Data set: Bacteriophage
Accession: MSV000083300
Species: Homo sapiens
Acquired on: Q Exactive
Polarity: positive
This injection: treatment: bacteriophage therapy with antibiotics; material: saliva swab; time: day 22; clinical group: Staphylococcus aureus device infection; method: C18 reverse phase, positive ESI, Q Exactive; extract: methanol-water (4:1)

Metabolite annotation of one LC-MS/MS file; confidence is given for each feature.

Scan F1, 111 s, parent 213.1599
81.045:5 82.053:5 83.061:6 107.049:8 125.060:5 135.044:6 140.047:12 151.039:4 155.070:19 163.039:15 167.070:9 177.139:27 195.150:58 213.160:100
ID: C11H21N2O2+; most likely C11H20N2O2 as [M+H]+. No structure assigned. Confidence 0.96.
Fragment ions: 81.045 C4H5N2+ | 83.061 C4H7N2+ | 107.049 C7H7O+ | 125.060 C7H9O2+ (loss of C4H12N2) | 177.139 C11H17N2+ (loss of 2 H2O) | 195.150 C11H19N2O+ (loss of H2O) | 213.160 C11H21N2O2+ (precursor)

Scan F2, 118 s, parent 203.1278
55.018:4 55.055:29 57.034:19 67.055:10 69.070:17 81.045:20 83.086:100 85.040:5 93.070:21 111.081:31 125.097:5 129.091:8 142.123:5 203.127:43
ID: The ion is C10H19O4+. Confidence 1.00.
Structure candidates, most likely first: O=C(CCCCCCO)OCC(O)CO as [M+H-H2O]+ (in silico), p=11% | 2,3-dihydroxypropyl hept-4-enoate, CCC=CCCC(=O)OCC(O)CO as [M+H]+, p=4% | other, p=85%
Fragment ions: 55.018 C3H3O+ | 55.055 C4H7+ | 57.034 C3H5O+ | 67.055 C5H7+ | 69.070 C5H9+ | 83.086 C6H11+ | 93.070 C7H9+ | 111.081 C7H11O+ (loss of C3H8O3) | 125.097 C8H13O+ (loss of C2H6O3) | 129.091 C7H13O2+ (loss of C3H6O2) | 203.127 C10H19O4+ (precursor)

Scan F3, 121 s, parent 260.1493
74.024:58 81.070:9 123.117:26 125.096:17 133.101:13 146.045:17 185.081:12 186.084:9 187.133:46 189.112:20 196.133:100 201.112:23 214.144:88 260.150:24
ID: C12H22NO5+; most likely C12H21NO5 as [M+H]+. No structure assigned. Confidence 0.94.
Fragment ions: 74.024 C2H4NO2+ | 81.070 C6H9+ | 123.117 C9H15+ | 125.096 C8H13O+ | 133.101 C10H13+ | 146.045 C5H8NO4+ | 185.081 C9H13O4+ (loss of C3H9NO) | 187.133 C10H19O3+ (loss of C2H3NO2) | 189.112 C9H17O4+ (loss of C3H5NO) | 196.133 C11H18NO2+ (loss of CH2O2 + H2O) | 201.112 C10H17O4+ (loss of C2H5NO) | 214.144 C11H20NO3+ (loss of CH2O2) | 260.150 C12H22NO5+ (precursor)

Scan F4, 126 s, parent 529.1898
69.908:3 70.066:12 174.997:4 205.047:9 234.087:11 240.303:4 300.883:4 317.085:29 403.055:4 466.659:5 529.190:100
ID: Unassigned.

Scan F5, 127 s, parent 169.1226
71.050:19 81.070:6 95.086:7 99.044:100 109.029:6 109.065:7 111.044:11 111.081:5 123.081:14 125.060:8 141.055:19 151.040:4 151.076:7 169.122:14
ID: The ion is C10H17O2+. Confidence 1.00.
Fragment ions: 71.050 C4H7O+ (loss of C6H10O) | 81.070 C6H9+ (loss of C4H8O2) | 95.086 C7H11+ (loss of C3H6O2) | 99.044 C5H7O2+ (loss of C5H10) | 109.065 C7H9O+ (loss of C3H8O) | 111.044 C6H7O2+ (loss of C4H10) | 111.081 C7H11O+ (loss of C3H6O) | 123.081 C8H11O+ (loss of C2H6O) | 125.060 C7H9O2+ (loss of C3H8) | 169.122 C10H17O2+ (precursor)

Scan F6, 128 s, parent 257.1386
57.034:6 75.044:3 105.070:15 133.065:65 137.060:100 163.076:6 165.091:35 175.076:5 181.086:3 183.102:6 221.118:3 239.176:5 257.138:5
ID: The ion is C13H21O5+. Class: Phenol ethers. Confidence 1.00.
Fragment ions: 57.034 C3H5O+ | 105.070 C8H9+ | 133.065 C9H9O+ | 137.060 C8H9O2+ | 163.076 C10H11O2+ (loss of C3H10O3) | 165.091 C10H13O2+ (loss of C3H8O3) | 175.076 C11H11O2+ (loss of C2H10O3) | 183.102 C10H15O3+ (loss of C3H6O2) | 257.138 C13H21O5+ (precursor)

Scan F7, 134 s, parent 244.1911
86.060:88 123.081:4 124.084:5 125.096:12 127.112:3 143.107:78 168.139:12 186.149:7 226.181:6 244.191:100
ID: C13H26NO3+; most likely C13H25NO3 as [M+H]+. No structure assigned. Confidence 0.84.
Fragment ions: 86.060 C4H8NO+ | 123.081 C8H11O+ | 125.096 C8H13O+ | 143.107 C8H15O2+ | 168.139 C10H18NO+ (loss of C3H8O2) | 186.149 C10H20NO2+ (loss of C3H6O) | 226.181 C13H24NO2+ (loss of H2O) | 244.191 C13H26NO3+ (precursor)

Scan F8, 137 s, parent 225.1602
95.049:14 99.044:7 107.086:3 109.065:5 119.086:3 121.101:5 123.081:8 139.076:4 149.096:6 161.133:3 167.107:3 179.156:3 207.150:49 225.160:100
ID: The ion is C12H21N2O2+. Confidence 1.00.
Fragment ions: 95.049 C6H7O+ | 99.044 C5H7O2+ | 107.086 C8H11+ | 109.065 C7H9O+ | 119.086 C9H11+ | 121.101 C9H13+ | 123.081 C8H11O+ | 139.076 C8H11O2+ (loss of C4H10N2) | 149.096 C10H13O+ (loss of C2H8N2O) | 167.107 C10H15O2+ (loss of C2H6N2) | 207.150 C12H19N2O+ (loss of H2O) | 225.160 C12H21N2O2+ (precursor)

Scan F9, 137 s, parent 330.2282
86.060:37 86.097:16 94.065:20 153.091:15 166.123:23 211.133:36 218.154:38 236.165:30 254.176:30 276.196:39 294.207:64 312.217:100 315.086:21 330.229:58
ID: The ion is C17H32NO5+. Confidence 0.98.
Fragment ions: 86.060 C4H8NO+ | 86.097 C5H12N+ | 94.065 C6H8N+ | 153.091 C9H13O2+ | 166.123 C10H16NO+ | 211.133 C12H19O3+ | 218.154 C14H20NO+ | 236.165 C14H22NO2+ (loss of C3H10O3) | 254.176 C14H24NO3+ (loss of C3H8O2) | 276.196 C17H26NO2+ (loss of 3 H2O) | 294.207 C17H28NO3+ (loss of 2 H2O) | 312.217 C17H30NO4+ (loss of H2O) | 330.229 C17H32NO5+ (precursor)

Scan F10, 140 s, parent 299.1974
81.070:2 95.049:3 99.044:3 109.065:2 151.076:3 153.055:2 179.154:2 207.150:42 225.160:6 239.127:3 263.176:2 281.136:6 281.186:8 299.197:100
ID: Best formula C15H26N2O4 as [M+H]+; not identified further.
Fragment ions: 81.070 C6H9+ | 95.049 C6H7O+ | 99.044 C5H7O2+ | 109.065 C7H9O+ | 151.076 C9H11O2+ | 153.055 C8H9O3+ | 179.154 C11H19N2+ | 207.150 C12H19N2O+ (loss of C3H8O3) | 225.160 C12H21N2O2+ (loss of C3H6O2) | 263.176 C15H23N2O2+ (loss of 2 H2O) | 281.186 C15H25N2O3+ (loss of H2O) | 299.197 C15H27N2O4+ (precursor)

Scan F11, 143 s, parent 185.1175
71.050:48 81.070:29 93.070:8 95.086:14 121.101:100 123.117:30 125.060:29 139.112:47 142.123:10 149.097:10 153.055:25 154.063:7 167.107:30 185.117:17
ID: The ion is C10H17O3+. Confidence 1.00.
Fragment ions: 71.050 C4H7O+ | 81.070 C6H9+ | 93.070 C7H9+ (loss of C3H8O3) | 95.086 C7H11+ (loss of C3H6O3) | 121.101 C9H13+ (loss of CH2O2 + H2O) | 123.117 C9H15+ (loss of CH2O3) | 125.060 C7H9O2+ (loss of C3H8O) | 139.112 C9H15O+ (loss of CH2O2) | 149.097 C10H13O+ (loss of 2 H2O) | 167.107 C10H15O2+ (loss of H2O) | 185.117 C10H17O3+ (precursor)

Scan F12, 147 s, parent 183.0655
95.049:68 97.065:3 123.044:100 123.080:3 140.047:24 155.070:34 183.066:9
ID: The ion is C9H11O4+. Confidence 1.00.
Fragment ions: 95.049 C6H7O+ (loss of C3H4O3) | 123.044 C7H7O2+ (loss of C2H4O2) | 140.047 C7H8O3+• | 155.070 C8H11O3+ (loss of CO) | 183.066 C9H11O4+ (precursor)

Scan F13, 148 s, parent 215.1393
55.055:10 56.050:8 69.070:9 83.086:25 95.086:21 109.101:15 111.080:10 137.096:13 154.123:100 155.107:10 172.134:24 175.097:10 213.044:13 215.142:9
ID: C10H19N2O3+; most likely C10H18N2O3 as [M+H]+. No structure assigned. Confidence 0.99.
Structure candidates for C10H18N2O3 [M+H]+, most likely first: Dethiobiotin, CC1NC(=O)NC1CCCCCC(=O)O, p=48% | 2-[1-[(carbamoylamino)methyl]cyclohexyl]acetic acid, NC(=O)NCC1(CC(=O)O)CCCCC1, p=7% | other, p=45%
Fragment ions: 55.055 C4H7+ | 56.050 C3H6N+ | 69.070 C5H9+ | 83.086 C6H11+ | 95.086 C7H11+ | 109.101 C8H13+ | 111.080 C7H11O+ | 137.096 C9H13O+ (loss of CH6N2O2) | 154.123 C9H16NO+ (loss of CH3NO2) | 155.107 C9H15O2+ (loss of CH4N2O) | 172.134 C9H18NO2+ (loss of HNCO) | 215.142 C10H19N2O3+ (precursor)

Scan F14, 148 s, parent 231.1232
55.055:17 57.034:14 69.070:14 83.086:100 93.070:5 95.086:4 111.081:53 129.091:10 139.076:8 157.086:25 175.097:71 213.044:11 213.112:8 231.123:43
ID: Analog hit: Suberyl glycine | O=C(O)CCCCCCC(=O)NCC(=O)O | [M+H]+ | delta -0.9952 | +CH -N. So [M+H]+ of C11H18O5. The link is tentative.
Fragment ions: 55.055 C4H7+ | 69.070 C5H9+ | 83.086 C6H11+ | 93.070 C7H9+ | 95.086 C7H11+ | 111.081 C7H11O+ | 129.091 C7H13O2+ | 139.076 C8H11O2+ (loss of C3H8O3) | 157.086 C8H13O3+ (loss of C3H6O2) | 175.097 C8H15O4+ (loss of C3H4O) | 213.112 C11H17O4+ (loss of H2O) | 231.123 C11H19O5+ (precursor)

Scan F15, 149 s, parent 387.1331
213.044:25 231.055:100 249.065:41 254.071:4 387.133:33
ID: Not annotated.

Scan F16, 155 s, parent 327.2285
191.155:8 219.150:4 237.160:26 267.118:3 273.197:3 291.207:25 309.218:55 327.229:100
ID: Ion formula probably C17H31N2O4+. Confidence 0.70.
Fragment ions: 191.155 C12H19N2+ | 237.160 C13H21N2O2+ (loss of C4H10O2) | 273.197 C17H25N2O+ (loss of 3 H2O) | 291.207 C17H27N2O2+ (loss of 2 H2O) | 309.218 C17H29N2O3+ (loss of H2O) | 327.229 C17H31N2O4+ (precursor)

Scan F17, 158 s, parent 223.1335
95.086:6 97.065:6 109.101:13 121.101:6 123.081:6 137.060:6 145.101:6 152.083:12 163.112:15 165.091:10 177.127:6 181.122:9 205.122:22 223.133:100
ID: Level 3: related to the [M+H-H2O]+ ion of 2-(6-hydroxy-6-methyloctyl)-2H-furan-5-one, CCC(C)(O)CCCCCC1C=CC(=O)O1, with +O -H2 (+13.9793 Da). Ion formula C13H19O3+. The scaffold is a hypothesis.
Fragment ions: 95.086 C7H11+ | 97.065 C6H9O+ | 109.101 C8H13+ | 121.101 C9H13+ | 123.081 C8H11O+ | 137.060 C8H9O2+ (loss of C5H10O) | 145.101 C11H13+ (loss of C2H6O3) | 163.112 C11H15O+ (loss of C2H4O2) | 177.127 C12H17O+ (loss of CH2O2) | 205.122 C13H17O2+ (loss of H2O) | 223.133 C13H19O3+ (precursor)

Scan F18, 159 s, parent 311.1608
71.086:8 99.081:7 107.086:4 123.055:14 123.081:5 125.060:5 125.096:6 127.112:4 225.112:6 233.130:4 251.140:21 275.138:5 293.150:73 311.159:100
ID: No confident match or formula.

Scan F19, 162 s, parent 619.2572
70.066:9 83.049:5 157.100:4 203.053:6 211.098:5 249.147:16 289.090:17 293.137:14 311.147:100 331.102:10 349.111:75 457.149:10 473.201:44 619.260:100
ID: C26H44NaO15+; most likely C26H44O15 as [M+Na]+. No structure assigned. Class: Fatty Acyls. Confidence 0.96.
Fragment ions: 83.049 C5H7O+ | 203.053 C6H12NaO6+ | 211.098 C11H15O4+ | 249.147 C13H22NaO3+ | 289.090 C10H18NaO8+ | 293.137 C14H22NaO5+ | 311.147 C14H24NaO6+ | 331.102 C14H19O9+ | 349.111 C12H22NaO10+ | 473.201 C20H34NaO11+ | 619.260 C26H44NaO15+ (precursor)

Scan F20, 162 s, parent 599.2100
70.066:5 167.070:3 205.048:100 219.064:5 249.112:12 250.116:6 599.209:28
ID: C29H36NaO12+; most likely C29H36O12 as [M+Na]+. No structure assigned. Confidence 0.98.
Fragment ions: 205.048 C9H10NaO4+ | 219.064 C10H12NaO4+ | 249.112 C14H17O4+ | 599.209 C29H36NaO12+ (precursor)

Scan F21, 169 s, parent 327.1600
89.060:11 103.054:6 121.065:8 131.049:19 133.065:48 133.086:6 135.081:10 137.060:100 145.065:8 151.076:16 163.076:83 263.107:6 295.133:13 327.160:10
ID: The ion is C20H23O4+. Confidence 1.00.
Structure candidates, most likely first: Secoisolariciresinol, COc1cc(CC(CO)C(CO)Cc2ccc(O)c(OC)c2)ccc1O as [M+H-2H2O]+, p=30% | COc1ccc2c(c1)CC(C1COc3ccc(OC)cc3C1)CO2 as [M+H]+, p=3% | other, p=67%
Fragment ions: 103.054 C8H7+ | 121.065 C8H9O+ | 131.049 C9H7O+ | 133.065 C9H9O+ | 135.081 C9H11O+ | 137.060 C8H9O2+ | 145.065 C10H9O+ | 151.076 C9H11O2+ | 163.076 C10H11O2+ | 263.107 C18H15O2+ (loss of C2H8O2) | 295.133 C19H19O3+ (loss of CH4O) | 327.160 C20H23O4+ (precursor)

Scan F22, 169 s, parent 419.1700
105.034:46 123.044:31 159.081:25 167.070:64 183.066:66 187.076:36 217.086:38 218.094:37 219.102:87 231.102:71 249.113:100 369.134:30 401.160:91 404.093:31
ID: The ion is C22H27O8+. Confidence 1.00.
Fragment ions: 105.034 C7H5O+ | 123.044 C7H7O2+ | 159.081 C11H11O+ | 167.070 C9H11O3+ | 183.066 C9H11O4+ | 187.076 C12H11O2+ | 217.086 C13H13O3+ | 218.094 C13H14O3+• | 219.102 C13H15O3+ | 231.102 C14H15O3+ | 249.113 C14H17O4+ | 369.134 C21H21O6+ (loss of CH6O2) | 401.160 C22H25O7+ (loss of H2O)

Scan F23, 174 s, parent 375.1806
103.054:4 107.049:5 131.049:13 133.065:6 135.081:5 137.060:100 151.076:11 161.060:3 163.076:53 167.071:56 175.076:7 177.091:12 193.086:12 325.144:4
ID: Level 3: related to the [M+H-H2O]+ ion of Secoisolariciresinol, COc1cc(CC(CO)C(CO)Cc2ccc(O)c(OC)c2)ccc1O, with +CH2O (+30.0106 Da). Ion formula C21H27O6+. Treat the relationship as a lead only.
Fragment ions: 103.054 C8H7+ | 107.049 C7H7O+ | 131.049 C9H7O+ | 133.065 C9H9O+ | 135.081 C9H11O+ | 137.060 C8H9O2+ | 151.076 C9H11O2+ | 161.060 C10H9O2+ | 163.076 C10H11O2+ | 167.071 C9H11O3+ | 175.076 C11H11O2+ | 177.091 C11H13O2+ | 193.086 C11H13O3+ | 325.144 C20H21O4+ (loss of CH6O2)

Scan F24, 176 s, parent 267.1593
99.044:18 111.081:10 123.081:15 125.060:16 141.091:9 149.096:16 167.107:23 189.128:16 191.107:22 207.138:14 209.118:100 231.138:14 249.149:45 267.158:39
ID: The ion is C15H23O4+. Confidence 1.00.
Fragment ions: 99.044 C5H7O2+ | 111.081 C7H11O+ | 123.081 C8H11O+ | 125.060 C7H9O2+ | 141.091 C8H13O2+ | 149.096 C10H13O+ | 167.107 C10H15O2+ | 189.128 C13H17O+ (loss of C2H6O3) | 191.107 C12H15O2+ (loss of C3H8O2) | 207.138 C13H19O2+ (loss of C2H4O2) | 209.118 C12H17O3+ (loss of C3H6O) | 231.138 C15H19O2+ (loss of 2 H2O) | 249.149 C15H21O3+ (loss of H2O) | 267.158 C15H23O4+ (precursor)

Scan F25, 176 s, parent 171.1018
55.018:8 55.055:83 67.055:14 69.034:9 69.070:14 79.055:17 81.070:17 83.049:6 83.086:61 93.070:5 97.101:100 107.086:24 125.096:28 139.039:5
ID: The ion is C9H15O3+. Class: Lactones. Confidence 1.00.
Fragment ions: 55.018 C3H3O+ | 55.055 C4H7+ | 67.055 C5H7+ | 69.034 C4H5O+ | 69.070 C5H9+ | 79.055 C6H7+ (loss of C3H8O3) | 81.070 C6H9+ (loss of C3H6O3) | 83.049 C5H7O+ (loss of C4H8O2) | 83.086 C6H11+ (loss of C3H4O3) | 93.070 C7H9+ (loss of C2H6O3) | 97.101 C7H13+ (loss of C2H2O3) | 107.086 C8H11+ (loss of CH2O2 + H2O) | 125.096 C8H13O+ (loss of CH2O2)

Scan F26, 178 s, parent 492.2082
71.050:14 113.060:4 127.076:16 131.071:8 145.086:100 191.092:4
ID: C21H34NO12+; most likely C21H30O12 as [M+NH4]+. No structure assigned. Confidence 0.92.
Fragment ions: 71.050 C4H7O+ | 127.076 C7H11O2+ | 131.071 C6H11O3+ | 145.086 C7H13O3+

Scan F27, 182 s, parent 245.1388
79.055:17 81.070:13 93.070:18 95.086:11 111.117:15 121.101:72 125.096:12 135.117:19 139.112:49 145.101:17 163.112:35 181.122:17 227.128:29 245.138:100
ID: C12H21O5+; most likely C12H20O5 as [M+H]+. No structure assigned. Confidence 0.93.
Structure candidates for C12H20O5 [M+H]+, most likely first: Pandangolide 1a, CC1CCCCCC(O)C(=O)C(O)CC(=O)O1, p=9% | 6-[5-(carboxymethyl)oxolan-2-yl]hexanoic acid, O=C(O)CCCCCC1CCC(CC(=O)O)O1, p=5% | O=C(O)CCCCCCCC1OC(=O)CC1O, p=3% | other, p=83%
Fragment ions: 79.055 C6H7+ | 81.070 C6H9+ | 93.070 C7H9+ | 95.086 C7H11+ | 111.117 C8H15+ | 121.101 C9H13+ | 125.096 C8H13O+ | 135.117 C10H15+ | 139.112 C9H15O+ | 145.101 C11H13+ | 163.112 C11H15O+ (loss of CH6O4) | 181.122 C11H17O2+ (loss of CH2O2 + H2O) | 227.128 C12H19O4+ (loss of H2O) | 245.138 C12H21O5+ (precursor)

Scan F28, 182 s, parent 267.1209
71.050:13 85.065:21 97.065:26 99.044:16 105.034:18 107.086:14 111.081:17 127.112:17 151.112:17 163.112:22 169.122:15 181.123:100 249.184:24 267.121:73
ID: The ion is C12H20NaO5+. Another ion of the same compound would help confirm this. Confidence 0.95.
Fragment ions: 71.050 C4H7O+ | 85.065 C5H9O+ | 97.065 C6H9O+ | 99.044 C5H7O2+ | 105.034 C7H5O+ | 107.086 C8H11+ | 111.081 C7H11O+ | 127.112 C8H15O+ | 151.112 C10H15O+ | 163.112 C11H15O+ | 169.122 C10H17O2+ (loss of C2H3NaO3) | 181.123 C11H17O2+ (loss of CH3NaO3) | 267.121 C12H20NaO5+ (precursor)

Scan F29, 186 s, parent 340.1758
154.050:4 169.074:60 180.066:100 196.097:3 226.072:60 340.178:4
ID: C17H26NO6+; most likely C17H25NO6 as [M+H]+. No structure assigned. Confidence 0.92.
Fragment ions: 169.074 C8H11NO3+• | 180.066 C9H10NO3+ | 226.072 C10H12NO5+ | 340.178 C17H26NO6+ (precursor)

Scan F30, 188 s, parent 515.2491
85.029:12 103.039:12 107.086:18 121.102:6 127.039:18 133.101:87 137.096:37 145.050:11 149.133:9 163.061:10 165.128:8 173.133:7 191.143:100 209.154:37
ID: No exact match. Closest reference: Salvionoside B, CC1=CC(=O)CC(C)(C)C1C=CC(C)OC1OC(CO)C(O)C(O)C1OC1OCC(O)(CO)C1O ([M+H]+ 503.2487), shifted by +12.0000 (+C). So [M+H]+ of C25H38O11. The formula is firmer than the structure.
Fragment ions: 107.086 C8H11+ | 121.102 C9H13+ | 133.101 C10H13+ | 137.096 C9H13O+ | 149.133 C11H17+ | 173.133 C13H17+ | 191.143 C13H19O+ | 209.154 C13H21O2+

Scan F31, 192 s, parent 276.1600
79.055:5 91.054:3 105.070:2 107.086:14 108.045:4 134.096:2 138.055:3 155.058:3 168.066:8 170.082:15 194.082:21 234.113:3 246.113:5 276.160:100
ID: The ion is C16H22NO3+. Confidence 0.90.
Fragment ions: 79.055 C6H7+ | 91.054 C7H7+ | 105.070 C8H9+ | 107.086 C8H11+ | 108.045 C6H6NO+ | 134.096 C9H12N+ | 138.055 C7H8NO2+ | 155.058 C7H9NO3+• | 168.066 C8H10NO3+ | 170.082 C8H12NO3+ | 194.082 C10H12NO3+ (loss of C6H10) | 234.113 C13H16NO3+ (loss of C3H6) | 246.113 C14H16NO3+ (loss of C2H6) | 276.160 C16H22NO3+ (precursor)

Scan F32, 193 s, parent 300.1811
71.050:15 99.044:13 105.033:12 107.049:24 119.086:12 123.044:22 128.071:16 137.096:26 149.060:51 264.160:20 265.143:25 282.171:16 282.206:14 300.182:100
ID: The ion is C15H26NO5+. Confidence 0.99.
Fragment ions: 71.050 C4H7O+ | 99.044 C5H7O2+ | 105.033 C7H5O+ | 107.049 C7H7O+ | 119.086 C9H11+ | 123.044 C7H7O2+ | 128.071 C6H10NO2+ | 137.096 C9H13O+ | 149.060 C9H9O2+ | 264.160 C15H22NO3+ (loss of 2 H2O) | 265.143 C15H21O4+ (loss of H2O + NH3) | 282.171 C15H24NO4+ (loss of H2O) | 300.182 C15H26NO5+ (precursor)

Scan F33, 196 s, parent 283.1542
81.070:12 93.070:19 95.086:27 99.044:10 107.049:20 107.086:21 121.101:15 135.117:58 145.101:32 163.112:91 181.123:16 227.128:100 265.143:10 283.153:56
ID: The ion is C15H23O5+. Confidence 1.00.
Fragment ions: 81.070 C6H9+ | 93.070 C7H9+ | 95.086 C7H11+ | 99.044 C5H7O2+ | 107.049 C7H7O+ | 107.086 C8H11+ | 121.101 C9H13+ | 135.117 C10H15+ | 145.101 C11H13+ | 163.112 C11H15O+ | 181.123 C11H17O2+ | 227.128 C12H19O4+ (loss of C3H4O) | 265.143 C15H21O4+ (loss of H2O) | 283.153 C15H23O5+ (precursor)
